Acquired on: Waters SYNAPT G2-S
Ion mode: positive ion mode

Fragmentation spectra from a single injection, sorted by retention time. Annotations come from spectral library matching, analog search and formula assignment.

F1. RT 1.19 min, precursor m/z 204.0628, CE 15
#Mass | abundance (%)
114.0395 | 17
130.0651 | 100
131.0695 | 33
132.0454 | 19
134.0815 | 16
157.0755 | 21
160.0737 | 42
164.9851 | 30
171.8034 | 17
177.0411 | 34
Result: The ion is C9H11NNaO3+. This ion alone may not settle the call. Confidence 0.95.
Peak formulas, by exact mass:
  m/z 130.0651 C9H8N+ (loss of H3NaO3)
  m/z 132.0454 C8H6NO+ (loss of CH5NaO2)
  m/z 160.0737 C8H11NNaO+ (loss of CO2)

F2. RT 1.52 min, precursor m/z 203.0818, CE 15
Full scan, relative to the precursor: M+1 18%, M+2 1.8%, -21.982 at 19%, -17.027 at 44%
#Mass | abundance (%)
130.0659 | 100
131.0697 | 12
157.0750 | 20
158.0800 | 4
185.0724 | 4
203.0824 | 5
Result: Likely formula C11H10N2O2 ([M+H]+, ion C11H11N2O2+). Confidence 0.88.
Peak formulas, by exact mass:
  m/z 130.0659 C9H8N+ (loss of C2H3NO2)
  m/z 157.0750 C10H9N2+ (loss of CH2O2)
  m/z 185.0724 C11H9N2O+ (loss of H2O)
  m/z 203.0824 C11H11N2O2+ precursor
Candidates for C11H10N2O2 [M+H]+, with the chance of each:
  0.09 Imino-tryptophan, N=C(Cc1c[nH]c2ccccc12)C(=O)O
  0.03 2-(1H-1,4-benzodiazepin-3-yl)acetic acid, O=C(O)CC1=CNc2ccccc2C=N1
  0.88 none of these

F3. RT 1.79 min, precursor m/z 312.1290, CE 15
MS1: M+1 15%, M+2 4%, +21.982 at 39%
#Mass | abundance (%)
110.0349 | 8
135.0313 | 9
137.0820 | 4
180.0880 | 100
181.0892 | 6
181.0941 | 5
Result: Neutral formula C12H17N5O5 ([M+H]+); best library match N2,N2-Dimethylguanosine, SMILES CN(C)c1nc(=O)c2ncn(C3OC(CO)C(O)C3O)c2[nH]1. Class: Nucleosides, nucleotides, and analogues > Purine nucleosides.
Peak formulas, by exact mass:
  m/z 110.0349 C4H4N3O+
  m/z 135.0313 C5H3N4O+ (loss of C7H15NO4)
  m/z 180.0880 C7H10N5O+ (loss of C5H8O4)

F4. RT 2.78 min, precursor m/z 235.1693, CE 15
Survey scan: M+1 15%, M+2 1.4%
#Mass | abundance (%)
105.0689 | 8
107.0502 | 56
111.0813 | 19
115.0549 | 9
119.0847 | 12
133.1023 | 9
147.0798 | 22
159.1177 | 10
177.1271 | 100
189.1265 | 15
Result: The ion is C15H23O2+. Confidence 1.00.
Peak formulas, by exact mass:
  m/z 105.0689 C8H9+ (loss of C7H14O2)
  m/z 107.0502 C7H7O+ (loss of C8H16O)
  m/z 111.0813 C7H11O+ (loss of C8H12O)
  m/z 115.0549 C9H7+ (loss of C6H16O2)
  m/z 119.0847 C9H11+ (loss of C6H12O2)
  m/z 133.1023 C10H13+ (loss of C5H10O2)
  m/z 147.0798 C10H11O+ (loss of C5H12O)
  m/z 159.1177 C12H15+ (loss of C3H8O2)
  m/z 177.1271 C12H17O+ (loss of C3H6O)
  m/z 189.1265 C13H17O+ (loss of C2H6O)

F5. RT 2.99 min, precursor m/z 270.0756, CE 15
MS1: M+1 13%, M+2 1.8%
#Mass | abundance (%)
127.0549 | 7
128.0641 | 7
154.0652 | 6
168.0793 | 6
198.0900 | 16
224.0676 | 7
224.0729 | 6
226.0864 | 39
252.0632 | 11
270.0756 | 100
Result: Likely formula C15H11NO4 ([M+H]+, ion C15H12NO4+). Confidence 0.94.
Peak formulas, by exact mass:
  m/z 127.0549 C10H7+ (loss of C5H5NO4)
  m/z 154.0652 C11H8N+ (loss of C4H4O4)
  m/z 198.0900 C13H12NO+ (loss of C2O3)
  m/z 226.0864 C14H12NO2+ (loss of CO2)
  m/z 270.0756 C15H12NO4+ precursor
Candidates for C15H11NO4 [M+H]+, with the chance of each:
  0.21 2,4-dimethyl-5-oxochromeno[3,4-c]pyridine-1-carboxylic acid, Cc1nc(C)c2c(=O)oc3ccccc3c2c1C(=O)O
  0.79 none of these

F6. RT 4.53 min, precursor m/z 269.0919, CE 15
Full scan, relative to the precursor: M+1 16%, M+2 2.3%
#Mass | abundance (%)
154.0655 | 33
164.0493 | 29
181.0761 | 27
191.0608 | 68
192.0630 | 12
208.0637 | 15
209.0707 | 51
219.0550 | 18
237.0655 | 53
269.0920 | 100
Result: Likely formula C15H12N2O3 ([M+H]+, ion C15H13N2O3+). Confidence 0.99.
Peak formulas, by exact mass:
  m/z 154.0655 C11H8N+ (loss of C4H5NO3)
  m/z 181.0761 C12H9N2+ (loss of C3H4O3)
  m/z 191.0608 C13H7N2+ (loss of C2H6O3)
  m/z 209.0707 C13H9N2O+ (loss of C2H4O2)
  m/z 237.0655 C14H9N2O2+ (loss of CH4O)
  m/z 269.0920 C15H13N2O3+ precursor

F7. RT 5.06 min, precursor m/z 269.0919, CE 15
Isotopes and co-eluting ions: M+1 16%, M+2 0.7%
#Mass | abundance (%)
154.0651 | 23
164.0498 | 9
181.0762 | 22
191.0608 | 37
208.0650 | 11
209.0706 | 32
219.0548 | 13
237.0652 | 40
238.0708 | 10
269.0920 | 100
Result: Likely formula C15H12N2O3 ([M+H]+, ion C15H13N2O3+). Confidence 0.99.
Peak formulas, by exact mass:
  m/z 154.0651 C11H8N+ (loss of C4H5NO3)
  m/z 181.0762 C12H9N2+ (loss of C3H4O3)
  m/z 191.0608 C13H7N2+ (loss of C2H6O3)
  m/z 209.0706 C13H9N2O+ (loss of C2H4O2)
  m/z 237.0652 C14H9N2O2+ (loss of CH4O)
  m/z 269.0920 C15H13N2O3+ precursor

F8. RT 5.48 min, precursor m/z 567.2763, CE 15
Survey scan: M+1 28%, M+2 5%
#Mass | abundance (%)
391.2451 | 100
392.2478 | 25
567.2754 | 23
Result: Likely formula C27H44O11 ([M+Na]+, ion C27H44NaO11+). Confidence 0.90.
Peak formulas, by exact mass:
  m/z 391.2451 C21H36NaO5+ (loss of C6H8O6)
  m/z 567.2754 C27H44NaO11+ precursor

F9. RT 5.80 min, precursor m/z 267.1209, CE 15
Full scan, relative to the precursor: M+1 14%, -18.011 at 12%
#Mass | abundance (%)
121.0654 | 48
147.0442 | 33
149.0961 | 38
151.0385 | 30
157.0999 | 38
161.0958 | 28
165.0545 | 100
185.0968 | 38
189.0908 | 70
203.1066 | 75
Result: The ion is C14H19O5+. Confidence 0.98.
Peak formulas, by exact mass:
  m/z 121.0654 C8H9O+ (loss of C6H10O4)
  m/z 147.0442 C9H7O2+ (loss of C5H12O3)
  m/z 149.0961 C10H13O+ (loss of C4H6O4)
  m/z 151.0385 C8H7O3+ (loss of C6H12O2)
  m/z 157.0999 C12H13+ (loss of C2H6O5)
  m/z 161.0958 C11H13O+ (loss of C3H6O4)
  m/z 165.0545 C9H9O3+ (loss of C5H10O2)
  m/z 185.0968 C13H13O+ (loss of CH6O4)
  m/z 189.0908 C12H13O2+ (loss of C2H6O3)
  m/z 203.1066 C13H15O2+ (loss of CH2O2 + H2O)

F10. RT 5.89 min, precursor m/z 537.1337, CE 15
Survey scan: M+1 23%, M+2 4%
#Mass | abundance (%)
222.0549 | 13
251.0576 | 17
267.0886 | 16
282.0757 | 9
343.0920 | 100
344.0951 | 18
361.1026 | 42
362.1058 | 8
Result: Likely formula C23H24N2O13 ([M+H]+, ion C23H25N2O13+). Class: Organooxygen compounds. Confidence 0.94.
Peak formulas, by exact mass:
  m/z 222.0549 C14H8NO2+
  m/z 282.0757 C16H12NO4+
  m/z 343.0920 C17H15N2O6+ (loss of C6H10O7)
  m/z 361.1026 C17H17N2O7+ (loss of C6H8O6)
Candidates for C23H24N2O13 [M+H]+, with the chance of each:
  0.11 COC(=O)c1c(C)nc(COC2OC(C(=O)O)C(O)C(O)C2O)c(C(=O)OC)c1-c1ccccc1[N+](=O)[O-] (in silico)
  0.89 none of these

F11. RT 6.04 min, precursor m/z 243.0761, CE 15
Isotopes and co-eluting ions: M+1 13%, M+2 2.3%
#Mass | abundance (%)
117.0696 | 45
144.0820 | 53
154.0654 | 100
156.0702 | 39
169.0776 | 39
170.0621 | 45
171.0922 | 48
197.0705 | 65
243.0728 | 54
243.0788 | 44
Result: Ion formula probably C13H11N2O3+. Confidence 0.80.
Peak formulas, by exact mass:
  m/z 117.0696 C9H9+ (loss of C4H2N2O3)
  m/z 144.0820 C10H10N+ (loss of C3HNO3)
  m/z 154.0654 C11H8N+ (loss of C2H3NO3)
  m/z 169.0776 C11H9N2+ (loss of C2H2O3)
  m/z 171.0922 C11H11N2+ (loss of C2O3)
  m/z 197.0705 C12H9N2O+ (loss of CH2O2)
  m/z 243.0788 C13H11N2O3+ precursor

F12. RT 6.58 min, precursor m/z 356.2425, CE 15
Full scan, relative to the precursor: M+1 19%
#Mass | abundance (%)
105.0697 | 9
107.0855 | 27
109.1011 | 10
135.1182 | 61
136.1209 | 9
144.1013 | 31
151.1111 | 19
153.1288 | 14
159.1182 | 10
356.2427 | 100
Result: The ion is C19H34NO5+. This ion alone may not settle the call. Confidence 0.90.
Peak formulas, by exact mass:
  m/z 105.0697 C8H9+
  m/z 107.0855 C8H11+
  m/z 109.1011 C8H13+
  m/z 135.1182 C10H15+
  m/z 144.1013 C7H14NO2+
  m/z 151.1111 C10H15O+
  m/z 153.1288 C10H17O+
  m/z 159.1182 C12H15+ (loss of C7H19NO5)
  m/z 356.2427 C19H34NO5+ precursor

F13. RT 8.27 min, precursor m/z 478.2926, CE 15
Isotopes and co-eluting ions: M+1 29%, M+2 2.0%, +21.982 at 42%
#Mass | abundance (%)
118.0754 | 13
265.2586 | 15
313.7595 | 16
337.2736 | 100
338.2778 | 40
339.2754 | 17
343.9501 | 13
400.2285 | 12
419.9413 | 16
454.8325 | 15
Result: LPE 18:2, C23H44NO7P, [M+H]+; lysophosphatidylethanolamine by its class-specific fragments.
Peak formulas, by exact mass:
  m/z 337.2736 C21H37O3+ (loss of C2H8NO4P)
  m/z 400.2285 C20H35NO5P+ (loss of C3H10O2)
